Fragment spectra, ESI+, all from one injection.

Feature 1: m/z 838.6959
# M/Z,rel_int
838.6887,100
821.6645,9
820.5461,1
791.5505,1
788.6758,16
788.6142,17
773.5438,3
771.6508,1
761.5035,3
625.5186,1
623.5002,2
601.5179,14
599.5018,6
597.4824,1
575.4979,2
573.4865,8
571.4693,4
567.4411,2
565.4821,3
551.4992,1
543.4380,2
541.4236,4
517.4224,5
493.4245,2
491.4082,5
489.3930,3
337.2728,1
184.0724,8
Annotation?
Level 4: C53H92NO6+. It comes off at 571 s.
Peak assignments: 184.0724: C9H12O4+•; 337.2728: C21H37O3+; 489.3930: C31H53O4+; 491.4082: C31H55O4+; 493.4245: C31H57O4+; 517.4224: C33H57O4+; 541.4236: C35H57O4+; 543.4380: C35H59O4+; 551.4992: C35H67O4+; 565.4821: C35H65O5+; 567.4411: C37H59O4+; 571.4693: C37H63O4+; 573.4865: C37H65O4+; 597.4824: C39H65O4+; 599.5018: C39H67O4+; 601.5179: C39H69O4+; 623.5002: C41H67O4+; 625.5186: C41H69O4+; 771.6508: C49H87O6+; 788.6758: C49H90NO6+; 821.6645: C53H89O6+; 838.6887: C53H92NO6+ precursor

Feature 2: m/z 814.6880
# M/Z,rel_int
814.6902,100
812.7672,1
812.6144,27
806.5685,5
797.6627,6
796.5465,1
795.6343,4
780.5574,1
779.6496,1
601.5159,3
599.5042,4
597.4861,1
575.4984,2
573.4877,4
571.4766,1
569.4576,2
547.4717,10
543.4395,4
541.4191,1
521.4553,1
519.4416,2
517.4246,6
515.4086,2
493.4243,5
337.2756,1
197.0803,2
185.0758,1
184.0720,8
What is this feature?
Lipid: TG 48:5 (C51H88O6, [M+NH4]+). It comes off at 575 s.
Peak assignments: 197.0803: C10H13O4+; 493.4243: C31H57O4+; 515.4086: C33H55O4+; 517.4246: C33H57O4+; 519.4416: C33H59O4+; 543.4395: C35H59O4+; 547.4717: C35H63O4+; 569.4576: C37H61O4+; 573.4877: C37H65O4+; 575.4984: C37H67O4+; 599.5042: C39H67O4+; 601.5159: C39H69O4+; 797.6627: C51H89O6+; 814.6902: C51H92NO6+ precursor

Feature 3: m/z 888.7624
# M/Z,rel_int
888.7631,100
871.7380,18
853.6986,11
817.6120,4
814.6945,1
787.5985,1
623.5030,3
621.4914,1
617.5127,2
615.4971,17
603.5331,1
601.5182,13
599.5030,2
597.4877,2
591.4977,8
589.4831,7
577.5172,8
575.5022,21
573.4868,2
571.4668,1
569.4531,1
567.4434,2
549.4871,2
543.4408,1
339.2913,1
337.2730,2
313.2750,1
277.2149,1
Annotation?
Ion C55H102NO7+, likely [M+NH4]+ of C55H98O7; structure open. (p = 0.94). It comes off at 576 s.
Peak assignments: 277.2149: C18H29O2+; 337.2730: C21H37O3+; 549.4871: C35H65O4+; 573.4868: C37H65O4+; 575.5022: C37H67O4+; 577.5172: C37H69O4+; 589.4831: C37H65O5+; 591.4977: C37H67O5+; 599.5030: C39H67O4+; 601.5182: C39H69O4+; 603.5331: C39H71O4+; 615.4971: C39H67O5+; 617.5127: C39H69O5+; 871.7380: C55H99O7+; 888.7631: C55H102NO7+ precursor

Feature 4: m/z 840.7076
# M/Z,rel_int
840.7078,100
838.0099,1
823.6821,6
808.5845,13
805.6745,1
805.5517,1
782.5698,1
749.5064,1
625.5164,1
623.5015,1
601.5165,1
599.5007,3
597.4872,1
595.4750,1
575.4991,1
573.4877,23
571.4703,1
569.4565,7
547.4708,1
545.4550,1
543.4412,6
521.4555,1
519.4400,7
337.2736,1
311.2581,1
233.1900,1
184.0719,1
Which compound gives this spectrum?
[M+NH4]+ of TG 50:6, C53H90O6 (rule-based lipid annotation). It comes off at 580 s.
Peak assignments: 519.4400: C33H59O4+; 521.4555: C33H61O4+; 543.4412: C35H59O4+; 569.4565: C37H61O4+; 573.4877: C37H65O4+; 599.5007: C39H67O4+; 623.5015: C41H67O4+; 625.5164: C41H69O4+; 823.6821: C53H91O6+; 840.7078: C53H94NO6+ precursor

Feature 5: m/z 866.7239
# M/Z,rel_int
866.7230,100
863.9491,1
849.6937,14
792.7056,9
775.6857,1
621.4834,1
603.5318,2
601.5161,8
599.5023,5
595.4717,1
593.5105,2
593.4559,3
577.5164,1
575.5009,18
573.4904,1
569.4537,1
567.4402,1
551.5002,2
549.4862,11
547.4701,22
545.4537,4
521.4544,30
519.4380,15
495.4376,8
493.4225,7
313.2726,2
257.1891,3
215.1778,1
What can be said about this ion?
Ion formula probably C55H96NO6+. It comes off at 593 s.
Peak assignments: 257.1891: C18H25O+; 313.2726: C19H37O3+; 493.4225: C31H57O4+; 495.4376: C31H59O4+; 519.4380: C33H59O4+; 521.4544: C33H61O4+; 545.4537: C35H61O4+; 547.4701: C35H63O4+; 549.4862: C35H65O4+; 551.5002: C35H67O4+; 567.4402: C37H59O4+; 569.4537: C37H61O4+; 575.5009: C37H67O4+; 577.5164: C37H69O4+; 593.4559: C39H61O4+; 593.5105: C37H69O5+; 599.5023: C39H67O4+; 601.5161: C39H69O4+; 603.5318: C39H71O4+; 849.6937: C55H93O6+; 866.7230: C55H96NO6+ precursor

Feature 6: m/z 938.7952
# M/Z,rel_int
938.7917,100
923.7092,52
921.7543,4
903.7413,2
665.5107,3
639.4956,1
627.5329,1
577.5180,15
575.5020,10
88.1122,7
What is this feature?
Unassigned. It comes off at 594 s.

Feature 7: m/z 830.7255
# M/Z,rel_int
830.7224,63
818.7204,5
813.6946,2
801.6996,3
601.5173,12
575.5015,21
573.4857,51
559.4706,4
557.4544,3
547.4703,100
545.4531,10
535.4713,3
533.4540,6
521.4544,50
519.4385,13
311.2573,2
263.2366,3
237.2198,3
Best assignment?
Level 3: TG 49:4 | C52H92O6 | [M+NH4]+. Only the total of carbons and double bonds is known. It comes off at 595 s.
Peak assignments: 519.4385: C33H59O4+; 521.4544: C33H61O4+; 533.4540: C34H61O4+; 545.4531: C35H61O4+; 547.4703: C35H63O4+; 573.4857: C37H65O4+; 575.5015: C37H67O4+; 601.5173: C39H69O4+; 830.7224: C52H96NO6+ precursor

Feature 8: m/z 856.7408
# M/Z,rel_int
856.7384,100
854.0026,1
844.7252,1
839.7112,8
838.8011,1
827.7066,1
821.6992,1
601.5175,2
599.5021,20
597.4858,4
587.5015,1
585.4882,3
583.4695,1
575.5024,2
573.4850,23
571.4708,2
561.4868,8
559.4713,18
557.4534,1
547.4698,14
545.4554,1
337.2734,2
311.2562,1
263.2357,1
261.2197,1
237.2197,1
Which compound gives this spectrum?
triacylglycerol; TG 51:5; C54H94O6; [M+NH4]+. It comes off at 598 s.
Peak assignments: 263.2357: C18H31O+; 337.2734: C21H37O3+; 547.4698: C35H63O4+; 557.4534: C36H61O4+; 559.4713: C36H63O4+; 561.4868: C36H65O4+; 571.4708: C37H63O4+; 573.4850: C37H65O4+; 575.5024: C37H67O4+; 585.4882: C38H65O4+; 597.4858: C39H65O4+; 599.5021: C39H67O4+; 601.5175: C39H69O4+; 821.6992: C54H93O5+; 827.7066: C53H95O6+; 839.7112: C54H95O6+; 856.7384: C54H98NO6+ precursor

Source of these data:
Organism: Mus musculus
This injection: treatment: maternal control diet, no BPA; material: plasma; time: 10 months
Study: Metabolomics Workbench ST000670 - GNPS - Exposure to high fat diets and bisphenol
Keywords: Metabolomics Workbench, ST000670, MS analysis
